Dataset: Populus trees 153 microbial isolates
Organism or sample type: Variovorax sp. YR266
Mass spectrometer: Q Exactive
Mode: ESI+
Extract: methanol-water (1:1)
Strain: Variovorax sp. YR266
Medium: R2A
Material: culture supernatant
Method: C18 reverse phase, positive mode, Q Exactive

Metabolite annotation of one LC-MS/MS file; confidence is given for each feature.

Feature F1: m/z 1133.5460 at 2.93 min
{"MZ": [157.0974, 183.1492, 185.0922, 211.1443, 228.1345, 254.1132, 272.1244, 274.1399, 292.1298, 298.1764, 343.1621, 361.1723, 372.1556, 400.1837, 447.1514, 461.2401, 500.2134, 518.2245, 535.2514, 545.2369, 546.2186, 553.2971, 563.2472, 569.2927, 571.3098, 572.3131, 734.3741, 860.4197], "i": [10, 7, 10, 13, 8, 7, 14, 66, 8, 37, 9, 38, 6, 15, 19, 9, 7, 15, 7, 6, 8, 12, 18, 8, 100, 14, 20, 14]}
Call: No annotation.

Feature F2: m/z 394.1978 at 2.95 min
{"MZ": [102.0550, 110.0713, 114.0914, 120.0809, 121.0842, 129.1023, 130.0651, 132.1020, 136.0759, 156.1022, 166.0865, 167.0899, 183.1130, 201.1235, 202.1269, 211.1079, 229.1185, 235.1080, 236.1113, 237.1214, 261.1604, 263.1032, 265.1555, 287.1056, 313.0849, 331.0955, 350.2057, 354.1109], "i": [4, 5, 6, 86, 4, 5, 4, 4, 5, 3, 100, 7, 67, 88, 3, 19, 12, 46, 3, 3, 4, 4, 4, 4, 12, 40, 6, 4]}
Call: Likely formula C19H27N3O6 ([M+H]+, ion C19H28N3O6+). Class: Polypeptides.
Annotated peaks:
m/z 110.0713 C5H8N3+
m/z 114.0914 C6H12NO+
m/z 120.0809 C8H10N+
m/z 129.1023 C6H13N2O+
m/z 130.0651 C9H8N+
m/z 132.1020 C6H14NO2+
m/z 136.0759 C8H10NO+
m/z 166.0865 C9H12NO2+
m/z 183.1130 C9H15N2O2+
m/z 201.1235 C9H17N2O3+
m/z 211.1079 C10H15N2O3+
m/z 229.1185 C10H17N2O4+
m/z 235.1080 C12H15N2O3+
m/z 261.1604 C15H21N2O2+
m/z 263.1032 C13H15N2O4+
m/z 265.1555 C14H21N2O3+

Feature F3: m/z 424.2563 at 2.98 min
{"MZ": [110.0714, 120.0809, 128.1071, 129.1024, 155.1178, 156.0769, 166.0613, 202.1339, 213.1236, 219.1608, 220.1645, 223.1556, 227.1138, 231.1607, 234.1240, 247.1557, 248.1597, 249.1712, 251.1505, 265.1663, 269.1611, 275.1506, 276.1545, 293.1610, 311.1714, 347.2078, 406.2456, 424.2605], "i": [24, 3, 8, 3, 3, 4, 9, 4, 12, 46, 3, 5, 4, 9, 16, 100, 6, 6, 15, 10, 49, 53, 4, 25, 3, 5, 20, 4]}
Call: Likely formula C20H33N5O5 ([M+H]+, ion C20H34N5O5+). Class: Polypeptides.
Annotated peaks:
m/z 110.0714 C5H8N3+
m/z 128.1071 C7H14NO+
m/z 166.0613 C7H8N3O2+
m/z 213.1236 C10H17N2O3+
m/z 219.1608 C12H19N4+
m/z 223.1556 C11H19N4O+
m/z 227.1138 C9H15N4O3+
m/z 231.1607 C13H19N4+
m/z 234.1240 C12H16N3O2+
m/z 247.1557 C13H19N4O+
m/z 249.1712 C13H21N4O+
m/z 251.1505 C12H19N4O2+
m/z 265.1663 C13H21N4O2+
m/z 269.1611 C12H21N4O3+
m/z 275.1506 C14H19N4O2+
m/z 293.1610 C14H21N4O3+
m/z 347.2078 C18H27N4O3+ (loss of C2H7NO2)
m/z 406.2456 C20H32N5O4+ (loss of H2O)
m/z 424.2605 precursor

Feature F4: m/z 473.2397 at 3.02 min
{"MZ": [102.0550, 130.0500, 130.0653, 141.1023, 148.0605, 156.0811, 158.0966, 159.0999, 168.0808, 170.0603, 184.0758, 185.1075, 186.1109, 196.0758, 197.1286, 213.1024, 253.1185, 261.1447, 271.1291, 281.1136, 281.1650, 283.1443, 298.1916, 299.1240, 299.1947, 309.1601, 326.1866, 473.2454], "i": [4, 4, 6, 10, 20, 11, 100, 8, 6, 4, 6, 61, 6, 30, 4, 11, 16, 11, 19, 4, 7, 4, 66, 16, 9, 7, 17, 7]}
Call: Likely formula C24H32N4O6 ([M+H]+, ion C24H33N4O6+).
Annotated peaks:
m/z 130.0500 C5H8NO3+
m/z 130.0653 C9H8N+
m/z 141.1023 C7H13N2O+
m/z 148.0605 C5H10NO4+
m/z 156.0811 C11H10N+
m/z 158.0966 C11H12N+
m/z 168.0808 C12H10N+
m/z 170.0603 C11H8NO+
m/z 184.0758 C12H10NO+
m/z 185.1075 C12H13N2+
m/z 196.0758 C13H10NO+
m/z 213.1024 C13H13N2O+
m/z 253.1185 C12H17N2O4+
m/z 261.1447 C11H21N2O5+
m/z 271.1291 C12H19N2O5+
m/z 281.1136 C13H17N2O5+
m/z 281.1650 C18H21N2O+
m/z 298.1916 C18H24N3O+
m/z 299.1240 C13H19N2O6+
m/z 309.1601 C19H21N2O2+
m/z 326.1866 C19H24N3O2+
m/z 473.2454 precursor

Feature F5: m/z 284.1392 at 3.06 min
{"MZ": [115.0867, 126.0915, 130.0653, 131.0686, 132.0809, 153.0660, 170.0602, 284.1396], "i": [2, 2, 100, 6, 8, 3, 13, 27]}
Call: C16H17N3O2, seen as [M+H]+. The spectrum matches cyclo(L-Trp-L-Pro), O=C1NC(Cc2c[nH]c3ccccc23)C(=O)N2CCCC12 (MSI level 2). (Carboxylic acids and derivatives).
Annotated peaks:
m/z 115.0867 C5H11N2O+
m/z 130.0653 C9H8N+ indolylmethyl (quinolinium)
m/z 132.0809 C9H10N+ from *Cc1c[nH]c2ccccc12
m/z 153.0660 C7H9N2O2+ from *C1NC(=O)C2CCCN2C1=O
m/z 170.0602 C11H8NO+
m/z 284.1396 precursor

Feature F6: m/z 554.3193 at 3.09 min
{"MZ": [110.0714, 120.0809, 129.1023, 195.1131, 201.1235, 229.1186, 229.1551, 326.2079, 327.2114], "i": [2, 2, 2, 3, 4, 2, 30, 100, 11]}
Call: Likely formula C26H43N5O8 ([M+H]+, ion C26H44N5O8+). Class: Polypeptides.
Possible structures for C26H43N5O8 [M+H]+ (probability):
CCC(C)C(NC(=O)C1CCCN1C(=O)C1CCCN1C(=O)C(NC(=O)C(N)CC(=O)O)C(C)CC)C(=O)O (in silico), p=0.08
CCC(C)C(NC(=O)C(N)CC(=O)O)C(=O)N1CCCC1C(=O)N1CCCC1C(=O)NC(CC(C)C)C(=O)O (in silico), p=0.03
other, p=0.89
Annotated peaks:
m/z 201.1235 C9H17N2O3+
m/z 229.1551 C11H21N2O3+
m/z 326.2079 C16H28N3O4+

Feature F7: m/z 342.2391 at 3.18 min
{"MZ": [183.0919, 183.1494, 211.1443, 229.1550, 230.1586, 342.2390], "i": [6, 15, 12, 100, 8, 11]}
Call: diprotin A, CCC(C)C(N)C(=O)N1CCCC1C(=O)NC(C(=O)O)C(C)CC or a close isomer (C17H31N3O4, [M+H]+). Class: Carboxylic acids and derivatives.
Possible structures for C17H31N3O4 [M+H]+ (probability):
diprotin A, CCC(C)C(N)C(=O)N1CCCC1C(=O)NC(C(=O)O)C(C)CC, p=0.19
Leu-Pro-Ile, CCC(C)C(NC(=O)C1CCCN1C(=O)C(N)CC(C)C)C(=O)O, p=0.07
Ile-Pro-Leu, CCC(C)C(N)C(=O)N1CCCC1C(=O)NC(CC(C)C)C(=O)O, p=0.06
Leu-Pro-Leu, CC(C)CC(N)C(=O)N1CCCC1C(=O)NC(CC(C)C)C(=O)O, p=0.05
other, p=0.63
Annotated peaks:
m/z 183.0919 C12H11N2+
m/z 183.1494 C10H19N2O+
m/z 211.1443 C11H19N2O2+
m/z 229.1550 C11H21N2O3+
m/z 342.2390 precursor

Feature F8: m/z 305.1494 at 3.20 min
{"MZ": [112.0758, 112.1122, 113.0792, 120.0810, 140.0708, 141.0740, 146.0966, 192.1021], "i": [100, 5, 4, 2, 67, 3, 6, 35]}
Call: Likely formula C16H20N2O4 ([M+H]+, ion C16H21N2O4+). Class: Carboxylic acids and derivatives.
Possible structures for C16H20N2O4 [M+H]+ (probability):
CC(=O)N1CCCC1C(=O)NC(Cc1ccccc1)C(=O)O, p=0.28
CC(=O)NC(Cc1ccccc1)C(=O)N1CCCC1C(=O)O, p=0.06
other, p=0.66
Annotated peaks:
m/z 112.0758 C6H10NO+
m/z 112.1122 C7H14N+
m/z 140.0708 C7H10NO2+
m/z 146.0966 C10H12N+
m/z 192.1021 C11H14NO2+

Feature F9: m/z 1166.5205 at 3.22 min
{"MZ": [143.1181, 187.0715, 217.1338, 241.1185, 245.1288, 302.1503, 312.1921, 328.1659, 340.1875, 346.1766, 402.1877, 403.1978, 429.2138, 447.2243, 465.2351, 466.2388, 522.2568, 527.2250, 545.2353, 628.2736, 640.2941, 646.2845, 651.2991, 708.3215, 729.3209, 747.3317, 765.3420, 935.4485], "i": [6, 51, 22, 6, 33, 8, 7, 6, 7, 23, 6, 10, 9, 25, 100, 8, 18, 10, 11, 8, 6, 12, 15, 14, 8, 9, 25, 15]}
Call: Not annotated.

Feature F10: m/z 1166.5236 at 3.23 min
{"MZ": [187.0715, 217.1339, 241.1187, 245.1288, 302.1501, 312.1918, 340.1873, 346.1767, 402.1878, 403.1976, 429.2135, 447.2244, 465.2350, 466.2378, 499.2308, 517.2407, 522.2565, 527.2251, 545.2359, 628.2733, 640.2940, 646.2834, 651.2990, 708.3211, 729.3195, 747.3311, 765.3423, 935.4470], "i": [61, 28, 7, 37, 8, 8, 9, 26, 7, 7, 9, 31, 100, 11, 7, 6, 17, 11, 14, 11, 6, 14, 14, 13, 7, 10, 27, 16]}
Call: Not annotated.

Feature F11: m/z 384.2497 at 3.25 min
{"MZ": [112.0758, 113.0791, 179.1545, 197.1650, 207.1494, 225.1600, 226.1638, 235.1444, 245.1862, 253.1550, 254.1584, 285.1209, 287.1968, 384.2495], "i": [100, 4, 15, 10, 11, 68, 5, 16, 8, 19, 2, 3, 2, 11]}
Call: Likely formula C19H33N3O5 ([M+H]+, ion C19H34N3O5+). Class: Carboxylic acids and derivatives.
Annotated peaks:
m/z 112.0758 C6H10NO+
m/z 179.1545 C11H19N2+
m/z 197.1650 C11H21N2O+
m/z 207.1494 C12H19N2O+
m/z 225.1600 C12H21N2O2+
m/z 235.1444 C13H19N2O2+
m/z 245.1862 C12H25N2O3+
m/z 253.1550 C13H21N2O3+
m/z 384.2495 precursor

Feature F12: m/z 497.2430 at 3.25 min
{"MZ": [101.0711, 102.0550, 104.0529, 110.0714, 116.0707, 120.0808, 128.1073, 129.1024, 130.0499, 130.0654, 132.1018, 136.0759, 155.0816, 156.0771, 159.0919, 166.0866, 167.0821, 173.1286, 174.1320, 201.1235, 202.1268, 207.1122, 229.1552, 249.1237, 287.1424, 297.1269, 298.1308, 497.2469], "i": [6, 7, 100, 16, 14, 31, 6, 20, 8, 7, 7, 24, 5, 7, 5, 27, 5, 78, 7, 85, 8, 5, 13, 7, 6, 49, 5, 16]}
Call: Likely formula C23H36N4O6S ([M+H]+, ion C23H37N4O6S+).
Annotated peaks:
m/z 101.0711 C4H9N2O+
m/z 102.0550 C4H8NO2+
m/z 104.0529 C4H10NS+
m/z 110.0714 C5H8N3+
m/z 116.0707 C5H10NO2+
m/z 120.0808 C8H10N+
m/z 128.1073 C7H14NO+
m/z 129.1024 C6H13N2O+
m/z 130.0499 C5H8NO3+
m/z 130.0654 C9H8N+
m/z 132.1018 C6H14NO2+
m/z 136.0759 C8H10NO+
m/z 155.0816 C7H11N2O2+
m/z 156.0771 C6H10N3O2+
m/z 159.0919 C10H11N2+
m/z 166.0866 C9H12NO2+
m/z 167.0821 C8H11N2O2+
m/z 173.1286 C8H17N2O2+
m/z 201.1235 C9H17N2O3+
m/z 207.1122 C11H15N2O2+
m/z 229.1552 C11H21N2O3+
m/z 249.1237 C13H17N2O3+
m/z 297.1269 C14H21N2O3S+
m/z 497.2469 precursor

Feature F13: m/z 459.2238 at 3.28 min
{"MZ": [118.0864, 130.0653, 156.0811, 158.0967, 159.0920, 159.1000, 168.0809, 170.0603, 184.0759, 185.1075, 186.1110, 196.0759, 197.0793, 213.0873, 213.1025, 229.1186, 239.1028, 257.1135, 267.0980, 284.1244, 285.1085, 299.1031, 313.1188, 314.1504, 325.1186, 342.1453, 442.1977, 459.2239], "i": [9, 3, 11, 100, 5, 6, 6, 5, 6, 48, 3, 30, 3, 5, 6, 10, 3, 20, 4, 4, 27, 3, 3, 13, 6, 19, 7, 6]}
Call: Likely formula C23H30N4O6 ([M+H]+, ion C23H31N4O6+). Class: Carboxylic acids and derivatives.
Annotated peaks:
m/z 118.0864 C5H12NO2+
m/z 156.0811 C11H10N+
m/z 158.0967 C11H12N+
m/z 159.0920 C10H11N2+
m/z 168.0809 C12H10N+
m/z 170.0603 C11H8NO+
m/z 184.0759 C12H10NO+
m/z 185.1075 C12H13N2+
m/z 196.0759 C13H10NO+
m/z 213.0873 C9H13N2O4+
m/z 213.1025 C13H13N2O+
m/z 229.1186 C10H17N2O4+
m/z 257.1135 C11H17N2O5+
m/z 267.0980 C12H15N2O5+
m/z 284.1244 C12H18N3O5+
m/z 285.1085 C12H17N2O6+
m/z 314.1504 C17H20N3O3+
m/z 325.1186 C18H17N2O4+
m/z 342.1453 C18H20N3O4+
m/z 442.1977 C23H28N3O6+ (loss of NH3)
m/z 459.2239 precursor

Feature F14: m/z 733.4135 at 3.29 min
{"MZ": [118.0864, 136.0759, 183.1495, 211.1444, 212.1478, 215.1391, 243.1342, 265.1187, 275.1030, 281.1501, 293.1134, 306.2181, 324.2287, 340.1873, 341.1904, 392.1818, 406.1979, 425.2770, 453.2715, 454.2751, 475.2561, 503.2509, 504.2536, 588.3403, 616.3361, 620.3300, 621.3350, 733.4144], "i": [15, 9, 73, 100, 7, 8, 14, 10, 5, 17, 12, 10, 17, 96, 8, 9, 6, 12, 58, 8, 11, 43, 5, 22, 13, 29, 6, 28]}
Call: Likely formula C36H56N6O10 ([M+H]+, ion C36H57N6O10+). Class: Polypeptides.
Annotated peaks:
m/z 118.0864 C5H12NO2+
m/z 136.0759 C8H10NO+
m/z 183.1495 C10H19N2O+
m/z 211.1444 C11H19N2O2+
m/z 215.1391 C10H19N2O3+
m/z 243.1342 C11H19N2O4+
m/z 265.1187 C13H17N2O4+
m/z 275.1030 C14H15N2O4+
m/z 293.1134 C14H17N2O5+
m/z 306.2181 C17H28N3O2+
m/z 324.2287 C17H30N3O3+
m/z 340.1873 C16H26N3O5+
m/z 392.1818 C19H26N3O6+
m/z 406.1979 C20H28N3O6+
m/z 425.2770 C21H37N4O5+
m/z 503.2509 C25H35N4O7+
m/z 588.3403 C30H46N5O7+
m/z 620.3300 C30H46N5O9+
m/z 733.4144 precursor

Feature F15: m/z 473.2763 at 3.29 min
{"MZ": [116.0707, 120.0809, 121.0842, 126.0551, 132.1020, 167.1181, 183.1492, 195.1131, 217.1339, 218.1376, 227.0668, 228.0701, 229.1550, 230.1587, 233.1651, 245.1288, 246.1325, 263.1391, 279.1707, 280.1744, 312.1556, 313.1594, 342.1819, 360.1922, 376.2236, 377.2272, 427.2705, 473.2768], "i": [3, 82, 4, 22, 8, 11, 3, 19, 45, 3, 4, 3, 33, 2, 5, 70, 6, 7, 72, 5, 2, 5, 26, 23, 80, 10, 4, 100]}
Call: Likely formula C25H36N4O5 ([M+H]+, ion C25H37N4O5+). Class: Polypeptides.
Possible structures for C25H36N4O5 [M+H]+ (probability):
CCC(C)C(NC(=O)C(Cc1ccccc1)NC(=O)C1CCCN1C(=O)C1CCCN1)C(=O)O (in silico), p=0.06
CC(C)CC(NC(=O)C(Cc1ccccc1)NC(=O)C1CCCN1C(=O)C1CCCN1)C(=O)O (in silico), p=0.05
other, p=0.89
Annotated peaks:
m/z 120.0809 C8H10N+
m/z 126.0551 C6H8NO2+
m/z 132.1020 C6H14NO2+
m/z 167.1181 C9H15N2O+
m/z 195.1131 C10H15N2O2+
m/z 217.1339 C13H17N2O+
m/z 227.0668 C9H11N2O5+
m/z 229.1550 C11H21N2O3+
m/z 233.1651 C14H21N2O+
m/z 245.1288 C14H17N2O2+
m/z 263.1391 C14H19N2O3+
m/z 279.1707 C15H23N2O3+
m/z 313.1594 C23H21O+
m/z 342.1819 C19H24N3O3+
m/z 360.1922 C19H26N3O4+
m/z 376.2236 C20H30N3O4+ (loss of C5H7NO)
m/z 427.2705 C24H35N4O3+ (loss of CH2O2)
m/z 473.2768 precursor

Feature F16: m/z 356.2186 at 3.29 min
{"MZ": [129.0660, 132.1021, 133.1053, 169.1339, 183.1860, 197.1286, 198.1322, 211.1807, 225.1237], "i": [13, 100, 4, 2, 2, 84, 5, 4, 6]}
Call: Likely formula C17H29N3O5 ([M+H]+, ion C17H30N3O5+).
Annotated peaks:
m/z 129.0660 C5H9N2O2+
m/z 132.1021 C6H14NO2+
m/z 197.1286 C10H17N2O2+
m/z 225.1237 C11H17N2O3+

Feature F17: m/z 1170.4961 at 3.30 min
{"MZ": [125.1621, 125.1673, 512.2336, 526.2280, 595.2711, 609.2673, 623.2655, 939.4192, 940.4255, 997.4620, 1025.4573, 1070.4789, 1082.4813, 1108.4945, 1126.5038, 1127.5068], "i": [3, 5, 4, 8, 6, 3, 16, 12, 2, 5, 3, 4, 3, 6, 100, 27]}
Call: Not annotated.

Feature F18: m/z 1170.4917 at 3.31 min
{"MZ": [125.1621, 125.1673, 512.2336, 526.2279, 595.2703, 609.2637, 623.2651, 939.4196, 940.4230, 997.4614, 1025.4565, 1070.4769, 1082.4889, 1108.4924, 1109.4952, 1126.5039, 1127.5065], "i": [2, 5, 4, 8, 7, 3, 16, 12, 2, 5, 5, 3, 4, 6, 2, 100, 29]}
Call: Unknown.

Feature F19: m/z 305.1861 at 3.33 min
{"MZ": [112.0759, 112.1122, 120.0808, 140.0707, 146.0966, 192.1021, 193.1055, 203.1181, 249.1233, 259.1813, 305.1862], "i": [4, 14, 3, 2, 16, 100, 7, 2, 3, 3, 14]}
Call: Likely formula C17H24N2O3 ([M+H]+, ion C17H25N2O3+). Class: Carboxylic acids and derivatives.
Annotated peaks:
m/z 112.0759 C6H10NO+
m/z 112.1122 C7H14N+
m/z 146.0966 C10H12N+
m/z 192.1021 C11H14NO2+
m/z 305.1862 precursor

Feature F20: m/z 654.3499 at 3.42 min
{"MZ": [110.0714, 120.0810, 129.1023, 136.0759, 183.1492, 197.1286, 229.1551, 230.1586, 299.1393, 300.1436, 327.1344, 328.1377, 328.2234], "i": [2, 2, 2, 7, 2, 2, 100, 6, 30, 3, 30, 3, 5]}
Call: The ion is C34H48N5O8+. Class: Carboxylic acids and derivatives.
Annotated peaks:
m/z 136.0759 C8H10NO+
m/z 229.1551 C11H21N2O3+
m/z 299.1393 C17H19N2O3+
m/z 327.1344 C18H19N2O4+
m/z 328.2234 C16H30N3O4+

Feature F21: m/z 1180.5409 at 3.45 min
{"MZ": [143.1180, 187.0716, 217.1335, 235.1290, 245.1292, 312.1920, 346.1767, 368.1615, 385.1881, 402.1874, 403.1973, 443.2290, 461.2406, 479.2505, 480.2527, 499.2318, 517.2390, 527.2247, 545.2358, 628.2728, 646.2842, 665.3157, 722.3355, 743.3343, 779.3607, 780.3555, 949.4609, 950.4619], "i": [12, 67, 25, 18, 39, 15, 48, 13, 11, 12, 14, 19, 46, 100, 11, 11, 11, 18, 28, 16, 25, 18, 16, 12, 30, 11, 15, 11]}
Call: Unassigned.

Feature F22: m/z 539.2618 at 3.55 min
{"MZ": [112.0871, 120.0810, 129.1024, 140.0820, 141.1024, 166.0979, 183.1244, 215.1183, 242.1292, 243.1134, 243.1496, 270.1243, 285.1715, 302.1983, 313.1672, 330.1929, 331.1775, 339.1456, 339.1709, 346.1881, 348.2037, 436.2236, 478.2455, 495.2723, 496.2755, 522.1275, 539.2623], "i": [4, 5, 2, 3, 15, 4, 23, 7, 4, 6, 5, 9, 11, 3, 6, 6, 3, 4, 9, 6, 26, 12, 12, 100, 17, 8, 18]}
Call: Likely formula C27H34N6O6 ([M+H]+, ion C27H35N6O6+). Class: Carboxylic acids and derivatives.
Annotated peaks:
m/z 112.0871 C5H10N3+
m/z 120.0810 C8H10N+
m/z 141.1024 C7H13N2O+
m/z 166.0979 C8H12N3O+
m/z 183.1244 C8H15N4O+
m/z 215.1183 C13H15N2O+
m/z 243.1134 C14H15N2O2+
m/z 243.1496 C15H19N2O+
m/z 270.1243 C15H16N3O2+
m/z 285.1715 C16H21N4O+
m/z 330.1929 C17H24N5O2+
m/z 339.1456 C18H19N4O3+
m/z 339.1709 C20H23N2O3+
m/z 346.1881 C17H24N5O3+
m/z 348.2037 C17H26N5O3+
m/z 436.2236 C25H30N3O4+
m/z 478.2455 C26H32N5O4+ (loss of CH3NO2)
m/z 495.2723 C26H35N6O4+ (loss of CO2)
m/z 539.2623 precursor
